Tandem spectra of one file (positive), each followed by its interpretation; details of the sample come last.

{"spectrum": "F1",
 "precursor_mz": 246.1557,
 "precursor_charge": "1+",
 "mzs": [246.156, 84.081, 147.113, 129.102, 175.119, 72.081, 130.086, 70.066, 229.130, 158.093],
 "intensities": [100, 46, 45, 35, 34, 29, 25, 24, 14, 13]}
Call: C9H20N5O3+; most likely C9H19N5O3 as [M+H]+. No structure assigned. Likely class: Carboxylic acids and derivatives. Elutes at 1.0 min.
Peak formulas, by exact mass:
70.066 = C4H8N+
72.081 = C4H10N+
84.081 = C5H10N+
129.102 = C6H13N2O+
130.086 = C6H12NO2+
147.113 = C6H15N2O2+
158.093 = C6H12N3O2+
175.119 = C6H15N4O2+
229.130 = C9H17N4O3+
246.156 = C9H20N5O3+ precursor
Possible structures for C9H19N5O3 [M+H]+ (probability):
alanylarginine, CC(N)C(=O)NC(CCCN=C(N)N)C(=O)O 0.22
Arginylalanine, CC(NC(=O)C(N)CCCNC(=N)N)C(=O)O 0.13
other 0.65

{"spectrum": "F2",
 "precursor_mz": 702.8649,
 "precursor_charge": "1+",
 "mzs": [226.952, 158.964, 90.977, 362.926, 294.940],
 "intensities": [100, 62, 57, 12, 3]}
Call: No annotation. Elutes at 1.1 min.

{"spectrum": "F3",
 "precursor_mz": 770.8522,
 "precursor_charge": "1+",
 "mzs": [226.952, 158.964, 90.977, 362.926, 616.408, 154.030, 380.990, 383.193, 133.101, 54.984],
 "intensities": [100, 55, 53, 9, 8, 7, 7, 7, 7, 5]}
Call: Unassigned. Elutes at 1.1 min.

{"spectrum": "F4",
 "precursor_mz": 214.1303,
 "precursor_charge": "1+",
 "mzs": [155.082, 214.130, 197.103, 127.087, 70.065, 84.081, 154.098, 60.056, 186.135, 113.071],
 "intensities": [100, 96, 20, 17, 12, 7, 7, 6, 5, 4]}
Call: C8H16N5O2+; most likely C8H15N5O2 as [M+H]+. No structure assigned. Likely class: Carboxylic acids and derivatives. Elutes at 1.1 min.
Peak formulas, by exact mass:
70.065 = C4H8N+
84.081 = C5H10N+
113.071 = C5H9N2O+
127.087 = C6H11N2O+
154.098 = C7H12N3O+
155.082 = C7H11N2O2+
186.135 = C7H16N5O+
197.103 = C8H13N4O2+
214.130 = C8H16N5O2+ precursor
Possible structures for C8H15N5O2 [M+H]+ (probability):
2-[3-[(2S)-3,6-dioxopiperazin-2-yl]propyl]guanidine, NC(N)=NCCCC1NC(=O)CNC1=O 0.40
CNC(=O)C(CCCN=C(N)N)N=C=O 0.07
other 0.53

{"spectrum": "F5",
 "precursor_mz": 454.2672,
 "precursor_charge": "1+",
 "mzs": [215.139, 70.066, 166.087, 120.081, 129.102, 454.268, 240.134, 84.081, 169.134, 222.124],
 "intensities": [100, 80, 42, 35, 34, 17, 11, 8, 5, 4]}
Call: C21H36N5O6+; most likely C21H35N5O6 as [M+H]+. No structure assigned. Elutes at 1.7 min.
Peak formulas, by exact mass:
70.066 = C4H8N+
84.081 = C5H10N+
120.081 = C8H10N+
129.102 = C6H13N2O+
166.087 = C9H12NO2+
169.134 = C9H17N2O+
215.139 = C10H19N2O3+
240.134 = C11H18N3O3+
454.268 = C21H36N5O6+ precursor
Possible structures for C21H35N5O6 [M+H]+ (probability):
CC(C)C(NC(=O)C1CCCN1C(=O)C(CCCCN)NC(=O)C1CCC(=O)N1)C(=O)O (in silico) 0.21
other 0.79

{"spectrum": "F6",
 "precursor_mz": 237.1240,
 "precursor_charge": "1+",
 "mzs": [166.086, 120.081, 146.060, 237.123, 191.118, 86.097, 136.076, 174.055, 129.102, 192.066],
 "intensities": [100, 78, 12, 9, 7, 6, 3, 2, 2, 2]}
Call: C12H17N2O3+; most likely C12H16N2O3 as [M+H]+. No structure assigned. Likely class: Carboxylic acids and derivatives. Elutes at 2.0 min.
Peak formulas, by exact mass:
86.097 = C5H12N+
120.081 = C8H10N+
146.060 = C9H8NO+
166.086 = C9H12NO2+
191.118 = C11H15N2O+
237.123 = C12H17N2O3+ precursor
Possible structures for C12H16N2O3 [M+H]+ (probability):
Ala-phe, CC(N)C(=O)NC(Cc1ccccc1)C(=O)O 0.30
other 0.70

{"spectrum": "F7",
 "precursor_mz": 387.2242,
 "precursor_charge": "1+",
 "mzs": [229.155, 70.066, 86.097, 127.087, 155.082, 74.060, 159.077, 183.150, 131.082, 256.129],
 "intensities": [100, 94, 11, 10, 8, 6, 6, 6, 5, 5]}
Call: C17H31N4O6+; most likely C17H30N4O6 as [M+H]+. No structure assigned. Likely class: Polypeptides. Elutes at 3.1 min.
Peak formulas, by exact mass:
70.066 = C4H8N+
74.060 = C3H8NO+
86.097 = C5H12N+
127.087 = C6H11N2O+
131.082 = C5H11N2O2+
155.082 = C7H11N2O2+
159.077 = C6H11N2O3+
183.150 = C10H19N2O+
229.155 = C11H21N2O3+
256.129 = C11H18N3O4+
Possible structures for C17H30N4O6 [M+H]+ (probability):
CCC(C)C(NC(=O)C1CCCN1C(=O)CNC(=O)C(N)C(C)O)C(=O)O (in silico) 0.08
CC(C)CC(NC(=O)C1CCCN1C(=O)CNC(=O)C(N)C(C)O)C(=O)O (in silico) 0.05
other 0.87

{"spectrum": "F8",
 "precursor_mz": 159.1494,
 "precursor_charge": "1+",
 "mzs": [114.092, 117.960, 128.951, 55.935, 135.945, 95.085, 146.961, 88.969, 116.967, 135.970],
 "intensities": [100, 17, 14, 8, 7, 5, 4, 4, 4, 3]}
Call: C8H19N2O+; most likely C8H18N2O as [M+H]+. No structure assigned. Elutes at 3.4 min.
Peak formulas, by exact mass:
95.085 = C7H11+
114.092 = C6H12NO+

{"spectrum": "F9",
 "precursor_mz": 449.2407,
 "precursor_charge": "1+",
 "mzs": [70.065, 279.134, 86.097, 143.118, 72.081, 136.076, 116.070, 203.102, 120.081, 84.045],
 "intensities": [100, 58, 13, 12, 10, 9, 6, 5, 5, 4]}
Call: C22H33N4O6+; most likely C22H32N4O6 as [M+H]+. No structure assigned. Likely class: Polypeptides. Elutes at 4.1 min.
Peak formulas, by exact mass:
70.065 = C4H8N+
72.081 = C4H10N+
84.045 = C4H6NO+
86.097 = C5H12N+
116.070 = C5H10NO2+
120.081 = C8H10N+
136.076 = C8H10NO+
143.118 = C7H15N2O+
203.102 = C8H15N2O4+
279.134 = C14H19N2O4+
Possible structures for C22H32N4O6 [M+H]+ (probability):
CCC(C)C(NC(=O)CN)C(=O)N1CCCC1C(=O)NC(Cc1ccc(O)cc1)C(=O)O (in silico) 0.09
CC(C)CC(NC(=O)CN)C(=O)N1CCCC1C(=O)NC(Cc1ccc(O)cc1)C(=O)O (in silico) 0.03
other 0.88

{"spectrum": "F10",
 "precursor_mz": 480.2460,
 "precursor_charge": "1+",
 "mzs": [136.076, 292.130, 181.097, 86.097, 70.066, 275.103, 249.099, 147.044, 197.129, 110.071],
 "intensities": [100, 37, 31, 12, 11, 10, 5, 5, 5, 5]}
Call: C22H34N5O7+; most likely C22H33N5O7 as [M+H]+. No structure assigned. Likely class: Polypeptides. Elutes at 4.2 min.
Peak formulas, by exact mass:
70.066 = C4H8N+
86.097 = C5H12N+
110.071 = C5H8N3+
136.076 = C8H10NO+
147.044 = C9H7O2+
181.097 = C9H13N2O2+
197.129 = C10H17N2O2+
249.099 = C11H13N4O3+
275.103 = C14H15N2O4+
292.130 = C14H18N3O4+

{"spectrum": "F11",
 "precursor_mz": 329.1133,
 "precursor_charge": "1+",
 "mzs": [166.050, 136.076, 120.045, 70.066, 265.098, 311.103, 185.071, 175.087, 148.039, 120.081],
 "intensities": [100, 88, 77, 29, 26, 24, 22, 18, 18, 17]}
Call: Ion formula probably C17H17N2O5+. Elutes at 4.2 min.
Peak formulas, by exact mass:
70.066 = C4H8N+
120.045 = C7H6NO+
120.081 = C8H10N+
136.076 = C8H10NO+
148.039 = C8H6NO2+
166.050 = C8H8NO3+
175.087 = C10H11N2O+
185.071 = C11H9N2O+
265.098 = C16H13N2O2+
311.103 = C17H15N2O4+

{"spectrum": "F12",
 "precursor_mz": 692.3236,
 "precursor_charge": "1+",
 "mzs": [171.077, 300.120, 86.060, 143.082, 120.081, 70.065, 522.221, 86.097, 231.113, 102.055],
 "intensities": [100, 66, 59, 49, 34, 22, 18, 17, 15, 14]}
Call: C31H46N7O11+; most likely C31H45N7O11 as [M+H]+. No structure assigned. Elutes at 5.0 min.
Peak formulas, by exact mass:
70.065 = C4H8N+
86.060 = C4H8NO+
86.097 = C5H12N+
102.055 = C4H8NO2+
120.081 = C8H10N+
143.082 = C6H11N2O2+
171.077 = C7H11N2O3+
231.113 = C13H15N2O2+
522.221 = C23H32N5O9+

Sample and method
Source: Bacteroides thetaiotaomicron
Mass spectrometer: Q Exactive
Strain: VPI-5482
Treatment: Mayonnaise extract
Extract: C18 SPE, methanol-water (1:1)
Medium: PSB
Time: 0 h
Method: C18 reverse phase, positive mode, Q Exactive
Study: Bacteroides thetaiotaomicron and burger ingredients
